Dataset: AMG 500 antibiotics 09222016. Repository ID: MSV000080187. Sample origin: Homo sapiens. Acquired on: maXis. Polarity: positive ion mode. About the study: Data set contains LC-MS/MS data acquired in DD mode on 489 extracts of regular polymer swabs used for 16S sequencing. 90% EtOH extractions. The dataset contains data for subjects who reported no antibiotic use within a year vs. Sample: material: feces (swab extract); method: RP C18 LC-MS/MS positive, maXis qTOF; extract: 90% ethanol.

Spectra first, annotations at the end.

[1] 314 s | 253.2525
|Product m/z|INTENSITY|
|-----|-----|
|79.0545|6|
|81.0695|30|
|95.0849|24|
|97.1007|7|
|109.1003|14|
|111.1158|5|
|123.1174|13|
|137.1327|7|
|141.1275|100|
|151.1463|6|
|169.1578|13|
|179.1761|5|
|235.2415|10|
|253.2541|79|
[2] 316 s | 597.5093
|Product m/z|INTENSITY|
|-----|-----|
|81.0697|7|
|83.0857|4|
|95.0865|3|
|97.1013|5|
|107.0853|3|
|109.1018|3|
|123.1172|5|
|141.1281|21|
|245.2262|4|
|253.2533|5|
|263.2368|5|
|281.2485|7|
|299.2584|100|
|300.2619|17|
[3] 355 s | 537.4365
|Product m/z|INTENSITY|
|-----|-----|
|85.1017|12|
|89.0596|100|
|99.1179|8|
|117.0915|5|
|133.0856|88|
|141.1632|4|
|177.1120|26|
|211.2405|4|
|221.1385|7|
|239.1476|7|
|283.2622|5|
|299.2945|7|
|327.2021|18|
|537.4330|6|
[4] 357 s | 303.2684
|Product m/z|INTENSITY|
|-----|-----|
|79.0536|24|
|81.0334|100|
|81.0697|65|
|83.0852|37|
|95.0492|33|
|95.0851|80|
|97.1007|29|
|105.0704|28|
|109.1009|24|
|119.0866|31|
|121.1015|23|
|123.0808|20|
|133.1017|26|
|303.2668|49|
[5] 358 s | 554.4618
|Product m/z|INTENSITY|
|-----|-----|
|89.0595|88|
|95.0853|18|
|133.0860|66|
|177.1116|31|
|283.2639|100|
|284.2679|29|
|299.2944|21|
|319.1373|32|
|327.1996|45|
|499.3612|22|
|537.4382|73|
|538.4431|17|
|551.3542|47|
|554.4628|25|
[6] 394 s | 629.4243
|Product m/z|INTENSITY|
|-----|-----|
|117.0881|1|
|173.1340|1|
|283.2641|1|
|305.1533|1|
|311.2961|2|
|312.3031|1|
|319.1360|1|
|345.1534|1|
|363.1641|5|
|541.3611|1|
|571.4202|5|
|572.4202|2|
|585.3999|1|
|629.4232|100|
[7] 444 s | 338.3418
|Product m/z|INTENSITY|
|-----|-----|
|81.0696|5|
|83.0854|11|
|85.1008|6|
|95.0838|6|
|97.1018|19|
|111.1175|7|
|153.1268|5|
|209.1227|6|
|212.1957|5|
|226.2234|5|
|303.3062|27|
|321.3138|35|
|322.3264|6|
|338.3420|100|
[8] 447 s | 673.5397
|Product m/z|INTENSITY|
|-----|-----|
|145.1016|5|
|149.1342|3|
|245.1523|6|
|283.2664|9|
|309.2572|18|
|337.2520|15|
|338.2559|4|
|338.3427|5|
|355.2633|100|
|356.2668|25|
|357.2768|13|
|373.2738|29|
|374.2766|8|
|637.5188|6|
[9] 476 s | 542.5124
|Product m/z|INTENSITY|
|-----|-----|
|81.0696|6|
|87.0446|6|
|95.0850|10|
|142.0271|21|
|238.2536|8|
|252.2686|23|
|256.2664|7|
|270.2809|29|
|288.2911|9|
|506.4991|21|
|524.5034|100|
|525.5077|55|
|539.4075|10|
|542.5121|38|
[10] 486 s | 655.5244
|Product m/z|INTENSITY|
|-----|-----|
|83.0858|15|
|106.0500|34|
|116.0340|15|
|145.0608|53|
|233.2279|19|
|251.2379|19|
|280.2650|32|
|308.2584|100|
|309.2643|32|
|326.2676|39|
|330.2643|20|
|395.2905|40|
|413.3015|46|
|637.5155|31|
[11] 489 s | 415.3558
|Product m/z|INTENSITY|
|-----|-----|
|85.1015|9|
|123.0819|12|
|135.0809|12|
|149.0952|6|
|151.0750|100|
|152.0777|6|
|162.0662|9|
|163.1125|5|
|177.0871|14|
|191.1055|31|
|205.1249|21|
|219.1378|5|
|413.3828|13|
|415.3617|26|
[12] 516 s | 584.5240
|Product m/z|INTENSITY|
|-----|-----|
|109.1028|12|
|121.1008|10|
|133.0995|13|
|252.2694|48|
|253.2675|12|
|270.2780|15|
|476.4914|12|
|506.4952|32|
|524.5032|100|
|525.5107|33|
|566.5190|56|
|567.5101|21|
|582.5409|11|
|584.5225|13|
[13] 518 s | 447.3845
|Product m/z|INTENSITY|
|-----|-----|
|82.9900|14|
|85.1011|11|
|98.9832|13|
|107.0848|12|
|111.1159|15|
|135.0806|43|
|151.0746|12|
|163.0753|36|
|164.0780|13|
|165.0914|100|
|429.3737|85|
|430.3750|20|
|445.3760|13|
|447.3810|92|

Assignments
1 (253.2525): Ion formula C17H33O+; adduct and structure open.
Peaks:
79.0545 C6H7+
81.0695 C6H9+
95.0849 C7H11+
97.1007 C7H13+
109.1003 C8H13+
111.1158 C8H15+
123.1174 C9H15+
137.1327 C10H17+
141.1275 C9H17O+
169.1578 C11H21O+ (C6H12 lost)
235.2415 C17H31+ (H2O lost)
253.2541 C17H33O+ precursor
2 (597.5093): Ion formula C36H69O6+; adduct and structure open. Likely class: Fatty Acyls.
Peaks:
81.0697 C6H9+
97.1013 C7H13+
123.1172 C9H15+
141.1281 C9H17O+
245.2262 C18H29+
253.2533 C17H33O+
263.2368 C18H31O+
281.2485 C18H33O2+
299.2584 C18H35O3+
3 (537.4365): Likely formula C29H60O8 ([M+H]+, ion C29H61O8+). Likely class: Organooxygen compounds.
Peaks:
85.1017 C6H13+
117.0915 C6H13O2+
141.1632 C10H21+
211.2405 C15H31+
239.1476 C10H23O6+
283.2622 C18H35O2+
299.2945 C19H39O2+
327.2021 C14H31O8+
537.4330 C29H61O8+ precursor
Chance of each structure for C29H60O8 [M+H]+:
CCCCCCCCCCCCCCCOCCOCCOCCOCCOCCOCCOCCO 37%
CC(C)CCCC(C)CCCC(C)CCOCCOCCOCCOCCOCCOCCOCCO 3%
other 60%
4 (303.2684): Ion formula C21H35O+; adduct and structure open.
Peaks:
79.0536 C6H7+
81.0334 C5H5O+
81.0697 C6H9+
83.0852 C6H11+
95.0492 C6H7O+
95.0851 C7H11+
97.1007 C7H13+
105.0704 C8H9+
109.1009 C8H13+
121.1015 C9H13+
123.0808 C8H11O+
133.1017 C10H13+
303.2668 C21H35O+ precursor
Chance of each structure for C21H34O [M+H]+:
2-[(8Z,11Z)-heptadeca-8,11-dienyl]furan, CCCCCC=CCC=CCCCCCCCc1ccco1 11%
other 89%
5 (554.4618): Likely formula C29H60O8 ([M+NH4]+, ion C29H64NO8+). Likely class: Organooxygen compounds.
Peaks:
95.0853 C7H11+
283.2639 C18H35O2+
299.2944 C19H39O2+
327.1996 C14H31O8+
537.4382 C29H61O8+ (NH3 lost)
554.4628 C29H64NO8+ precursor
Chance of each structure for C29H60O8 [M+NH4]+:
CCCCCCCCCCCCCCCOCCOCCOCCOCCOCCOCCOCCO 32%
other 68%
6 (629.4243): Likely formula C32H62O10 ([M+Na]+, ion C32H62NaO10+).
Peaks:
283.2641 C18H35O2+
311.2961 C20H39O2+
319.1360 C12H24NaO8+
629.4232 C32H62NaO10+ precursor
Chance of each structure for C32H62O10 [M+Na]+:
CCCCCCCCCCCCCCCCCC(=O)OCCOCCOCCOCCOCCOCCOCC(=O)O 51%
other 49%
7 (338.3418): Ion formula C22H44NO+; adduct and structure open.
Peaks:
81.0696 C6H9+
83.0854 C6H11+
85.1008 C6H13+
97.1018 C7H13+
111.1175 C8H15+
153.1268 C10H17O+
303.3062 C22H39+ (H2O + NH3 lost)
321.3138 C22H41O+ (NH3 lost)
338.3420 C22H44NO+ precursor
8 (673.5397): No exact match. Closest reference: *OC1CCC2(C)C(C1)CC(O)C1C2CC(O)C2(C)C(C(C)CCC(=O)O)CCC12 with * = one 12:1 acyl chain ([M+H]+ 589.4463), shifted by +84.0939 (+C6H12). Likely C42H72O6, observed as [M+H]+. Most simply C6H12 more (longer chain), position undetermined. The link is tentative.
Peaks:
145.1016 C11H13+
245.1523 C16H21O2+
309.2572 C23H33+
337.2520 C24H33O+
355.2633 C24H35O2+
357.2768 C24H37O2+
373.2738 C24H37O3+
637.5188 C42H69O4+ (2 H2O lost)
9 (542.5124): Likely formula C33H67NO4 ([M+H]+, ion C33H68NO4+). Likely class: Sphingolipids.
Peaks:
81.0696 C6H9+
87.0446 C4H7O2+
95.0850 C7H11+
238.2536 C16H32N+
252.2686 C17H34N+
288.2911 C17H38NO2+
524.5034 C33H66NO3+ (H2O lost)
542.5121 C33H68NO4+ precursor
10 (655.5244): Likely formula C37H70N2O7 ([M+H]+, ion C37H71N2O7+). Likely class: Carboxylic acids and derivatives.
Peaks:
83.0858 C6H11+
106.0500 C3H8NO3+
116.0340 C4H6NO3+
145.0608 C5H9N2O3+
251.2379 C17H31O+
280.2650 C18H34NO+
308.2584 C19H34NO2+
326.2676 C19H36NO3+
330.2643 C18H36NO4+
395.2905 C22H39N2O4+
413.3015 C22H41N2O5+
637.5155 C37H69N2O6+ (H2O lost)
Chance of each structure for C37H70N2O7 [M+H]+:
CC(C)CCCCCCCCCCCC(=O)OC(CCCCCCCCCCCC(C)C)CC(=O)NCC(=O)NC(CO)C(=O)O 45%
NAGlySer 15:0/17:0, CCCCCCCCCCCCCCC(=O)OC(CCCCCCCC)CCCCCCCC(=O)NCC(=O)NC(CO)C(=O)O 7%
other 48%
11 (415.3558): Ion formula C28H47O2+; adduct and structure open.
Peaks:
85.1015 C6H13+
135.0809 C9H11O+
149.0952 C10H13O+
151.0750 C9H11O2+
163.1125 C11H15O+
191.1055 C12H15O2+
219.1378 C14H19O2+
Chance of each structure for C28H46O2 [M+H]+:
CC(C)=CCCC(C)CCCC(C)CCCC1(C)CCc2cc(O)c(C)c(C)c2O1 14%
CC(C)=CCCC(C)CCCC(C)CCCC1(C)CCc2c(C)c(O)cc(C)c2O1 7%
other 79%
12 (584.5240): Likely formula C35H69NO5 ([M+H]+, ion C35H70NO5+).
Peaks:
121.1008 C9H13+
252.2694 C17H34N+
270.2780 C17H36NO+
506.4952 C33H64NO2+ (C2H6O3 lost)
524.5032 C33H66NO3+ (C2H4O2 lost)
584.5225 C35H70NO5+ precursor
13 (447.3845): Likely formula C29H50O3 ([M+H]+, ion C29H51O3+). Likely class: Prenol lipids.
Peaks:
85.1011 C6H13+
107.0848 C8H11+
111.1159 C8H15+
135.0806 C9H11O+
151.0746 C9H11O2+
163.0753 C10H11O2+
165.0914 C10H13O2+
429.3737 C29H49O2+ (H2O lost)
Chance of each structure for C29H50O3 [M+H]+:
Tocopherylquinone, CC1=C(C)C(=O)C(CCC(C)(O)CCCC(C)CCCC(C)CCCC(C)C)=C(C)C1=O 49%
CC1=C(C)C2(O)OC(C)(CCCC(C)CCCC(C)CCCC(C)C)CCC2=C(C)C1=O 8%
Cc1c(O)c(C)c2c(c1CO)OC(C)(CCCC(C)CCCC(C)CCCC(C)C)CC2 7%
CC1=C(C)C(=O)C2(CCC(C)CCCC(C)CCCC(C)CCCC(C)C)OC2(C)C1=O 4%
CC1=C(C)C2=C(CCC(C)(CCCC(C)CCCC(C)CCCC(C)C)O2)C(C)(O)C1=O 3%
other 29%
